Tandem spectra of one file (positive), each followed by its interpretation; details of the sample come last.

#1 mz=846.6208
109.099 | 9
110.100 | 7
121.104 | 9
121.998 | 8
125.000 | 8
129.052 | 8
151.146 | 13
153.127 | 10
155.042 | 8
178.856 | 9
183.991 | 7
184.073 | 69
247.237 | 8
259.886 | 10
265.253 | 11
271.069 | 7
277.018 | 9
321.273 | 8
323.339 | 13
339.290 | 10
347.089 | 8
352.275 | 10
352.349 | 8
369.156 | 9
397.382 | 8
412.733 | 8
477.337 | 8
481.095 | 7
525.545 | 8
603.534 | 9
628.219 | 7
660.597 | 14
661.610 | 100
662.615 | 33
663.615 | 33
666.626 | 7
Fragments are those of a phosphatidylserine. Mass fits PS 40:1, C46H88NO10P, as [M+H]+. RT 682 s.
Peak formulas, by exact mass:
- m/z 151.146 C11H19+
- m/z 153.127 C10H17O+
- m/z 265.253 C18H33O+
- m/z 339.290 C21H39O3+
- m/z 397.382 C29H49+
- m/z 477.337 C25H50O6P+
- m/z 603.534 C39H71O4+
- m/z 661.610 C43H81O4+ (loss of C3H8NO6P)

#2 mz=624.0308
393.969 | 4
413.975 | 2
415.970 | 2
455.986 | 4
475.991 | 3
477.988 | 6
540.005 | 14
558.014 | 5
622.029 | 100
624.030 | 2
Unknown. RT 829 s.

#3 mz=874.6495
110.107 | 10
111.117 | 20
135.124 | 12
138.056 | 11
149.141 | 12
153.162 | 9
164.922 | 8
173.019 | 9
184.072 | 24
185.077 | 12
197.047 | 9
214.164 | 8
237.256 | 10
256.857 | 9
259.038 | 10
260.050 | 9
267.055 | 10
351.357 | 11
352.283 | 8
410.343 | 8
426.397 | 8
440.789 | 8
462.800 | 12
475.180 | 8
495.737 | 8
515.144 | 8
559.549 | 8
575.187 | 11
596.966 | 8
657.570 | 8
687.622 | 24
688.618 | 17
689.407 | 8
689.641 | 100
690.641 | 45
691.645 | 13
Level 3: PS 42:1 | C48H92NO10P | [M+H]+. RT 922 s.
Peak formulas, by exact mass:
- m/z 111.117 C8H15+
- m/z 153.162 C11H21+
- m/z 237.256 C17H33+
- m/z 352.283 C21H38NO3+
- m/z 410.343 C28H44NO+
- m/z 689.641 C45H85O4+ (loss of C3H8NO6P)
- m/z 690.641 C44H84NO4+ (loss of C4H9O6P)

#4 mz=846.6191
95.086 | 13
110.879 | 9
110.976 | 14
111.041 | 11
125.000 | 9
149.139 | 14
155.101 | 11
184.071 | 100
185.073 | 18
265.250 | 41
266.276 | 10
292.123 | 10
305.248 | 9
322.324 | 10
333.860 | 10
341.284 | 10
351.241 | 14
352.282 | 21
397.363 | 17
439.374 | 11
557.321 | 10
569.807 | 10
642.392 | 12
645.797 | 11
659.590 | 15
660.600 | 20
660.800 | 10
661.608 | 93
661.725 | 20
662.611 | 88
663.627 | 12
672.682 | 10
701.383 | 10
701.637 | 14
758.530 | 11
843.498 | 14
Lipid: PS 40:1 (C46H88NO10P, [M+H]+). RT 888 s.
Peak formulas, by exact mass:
- m/z 95.086 C7H11+
- m/z 265.250 C18H33O+
- m/z 305.248 C20H33O2+
- m/z 341.284 C24H37O+
- m/z 352.282 C21H38NO3+
- m/z 397.363 C25H49O3+
- m/z 439.374 C27H51O4+
- m/z 660.600 C39H83NO4P+ (loss of C7H6O6)
- m/z 663.627 C43H83O4+ (loss of C3H6NO6P)
- m/z 758.530 C41H77NO9P+ (loss of C5H12O)

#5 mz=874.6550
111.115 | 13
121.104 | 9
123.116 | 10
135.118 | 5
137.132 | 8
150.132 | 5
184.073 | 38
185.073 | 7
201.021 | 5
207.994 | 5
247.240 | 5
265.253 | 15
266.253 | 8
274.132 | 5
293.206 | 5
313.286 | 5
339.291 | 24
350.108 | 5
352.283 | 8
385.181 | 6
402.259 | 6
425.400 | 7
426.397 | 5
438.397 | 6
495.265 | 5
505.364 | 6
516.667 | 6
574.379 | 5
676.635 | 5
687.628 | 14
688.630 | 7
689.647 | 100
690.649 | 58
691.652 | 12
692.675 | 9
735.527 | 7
Level 3: PS 42:1 | C48H92NO10P | [M+H]+. RT 1124 s.
Peak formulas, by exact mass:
- m/z 123.116 C9H15+
- m/z 137.132 C10H17+
- m/z 247.240 C18H31+
- m/z 265.253 C18H33O+
- m/z 313.286 C23H37+
- m/z 352.283 C21H38NO3+
- m/z 402.259 C17H41NO7P+
- m/z 425.400 C27H53O3+
- m/z 505.364 C27H54O6P+
- m/z 687.628 C45H83O4+ (loss of C3H10NO6P)
- m/z 688.630 C41H87NO4P+ (loss of C7H6O6)
- m/z 689.647 C45H85O4+ (loss of C3H8NO6P)
- m/z 690.649 C41H89NO4P+ (loss of C7H4O6)

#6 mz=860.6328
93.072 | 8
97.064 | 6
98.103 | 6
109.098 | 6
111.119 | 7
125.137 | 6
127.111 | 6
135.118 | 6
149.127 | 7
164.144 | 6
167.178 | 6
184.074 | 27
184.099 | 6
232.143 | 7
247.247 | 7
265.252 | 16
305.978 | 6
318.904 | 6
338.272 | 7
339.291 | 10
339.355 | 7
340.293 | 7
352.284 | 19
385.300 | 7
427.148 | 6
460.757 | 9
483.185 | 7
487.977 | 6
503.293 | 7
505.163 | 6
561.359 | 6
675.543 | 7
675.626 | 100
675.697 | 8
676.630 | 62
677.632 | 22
Fragments are those of a phosphatidylserine. Mass fits PS 41:1, C47H90NO10P, as [M+H]+. Sum composition; the individual chains are not resolved. RT 888 s.
Peak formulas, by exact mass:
- m/z 97.064 C6H9O+
- m/z 127.111 C8H15O+
- m/z 164.144 C11H18N+
- m/z 167.178 C12H23+
- m/z 265.252 C18H33O+
- m/z 352.284 C21H38NO3+
- m/z 503.293 C22H48O10P+
- m/z 675.626 C44H83O4+ (loss of C3H8NO6P)
- m/z 675.697 C46H91O2+ (loss of CNO8P)
- m/z 676.630 C40H87NO4P+ (loss of C7H4O6)

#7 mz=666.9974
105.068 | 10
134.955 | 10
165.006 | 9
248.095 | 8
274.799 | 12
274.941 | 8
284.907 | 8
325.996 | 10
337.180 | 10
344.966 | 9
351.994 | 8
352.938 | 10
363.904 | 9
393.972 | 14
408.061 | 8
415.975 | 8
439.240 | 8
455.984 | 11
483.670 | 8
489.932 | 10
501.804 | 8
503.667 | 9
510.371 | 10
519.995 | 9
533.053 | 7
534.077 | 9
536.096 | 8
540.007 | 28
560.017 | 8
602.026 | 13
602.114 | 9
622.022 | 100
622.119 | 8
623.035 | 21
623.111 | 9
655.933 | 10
Unknown. RT 764 s.

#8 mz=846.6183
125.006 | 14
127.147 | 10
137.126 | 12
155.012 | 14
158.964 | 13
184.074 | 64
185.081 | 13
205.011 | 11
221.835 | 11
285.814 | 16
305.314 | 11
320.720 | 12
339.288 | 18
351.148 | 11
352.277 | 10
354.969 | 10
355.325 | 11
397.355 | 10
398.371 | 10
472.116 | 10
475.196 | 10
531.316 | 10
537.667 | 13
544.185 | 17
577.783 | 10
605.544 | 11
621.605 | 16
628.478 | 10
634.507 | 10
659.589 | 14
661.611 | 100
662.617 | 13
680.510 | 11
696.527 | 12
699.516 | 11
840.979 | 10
phosphatidylserine; PS 40:1; C46H88NO10P; [M+H]+. RT 1161 s.
Peak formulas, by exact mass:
- m/z 125.006 C2H5O6+
- m/z 127.147 C9H19+
- m/z 185.081 C9H13O4+
- m/z 205.011 C3H10O8P+
- m/z 339.288 C21H39O3+
- m/z 661.611 C43H81O4+ (loss of C3H8NO6P)
- m/z 696.527 C40H75NO6P+ (loss of C6H14O4)

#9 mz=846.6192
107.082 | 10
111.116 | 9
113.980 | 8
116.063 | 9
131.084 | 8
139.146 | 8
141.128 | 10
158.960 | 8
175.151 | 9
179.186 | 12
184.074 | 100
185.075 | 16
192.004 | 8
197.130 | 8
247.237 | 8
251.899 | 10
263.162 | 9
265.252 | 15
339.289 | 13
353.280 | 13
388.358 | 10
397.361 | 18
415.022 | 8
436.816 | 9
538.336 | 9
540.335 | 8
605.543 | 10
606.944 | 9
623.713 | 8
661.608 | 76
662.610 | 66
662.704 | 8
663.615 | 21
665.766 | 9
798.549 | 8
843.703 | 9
phosphatidylserine; PS 40:1; C46H88NO10P; [M+H]+. RT 680 s.
Peak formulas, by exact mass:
- m/z 111.116 C8H15+
- m/z 139.146 C10H19+
- m/z 141.128 C9H17O+
- m/z 192.004 C5H7NO5P+
- m/z 197.130 C8H22O3P+
- m/z 263.162 C16H23O3+
- m/z 265.252 C18H33O+
- m/z 339.289 C21H39O3+
- m/z 388.358 C26H46NO+
- m/z 662.610 C42H80NO4+ (loss of C4H9O6P)

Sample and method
Instrument: maXis
Study design: Human gastrointestinal mucosal biopsies and stool were profiled by untargeted LC-MS metabolomics. Aqueous and organic extraction fractions were measured separately.
Run type: blank
Method: organic extract, maXis
Data set: Human dataset
MassIVE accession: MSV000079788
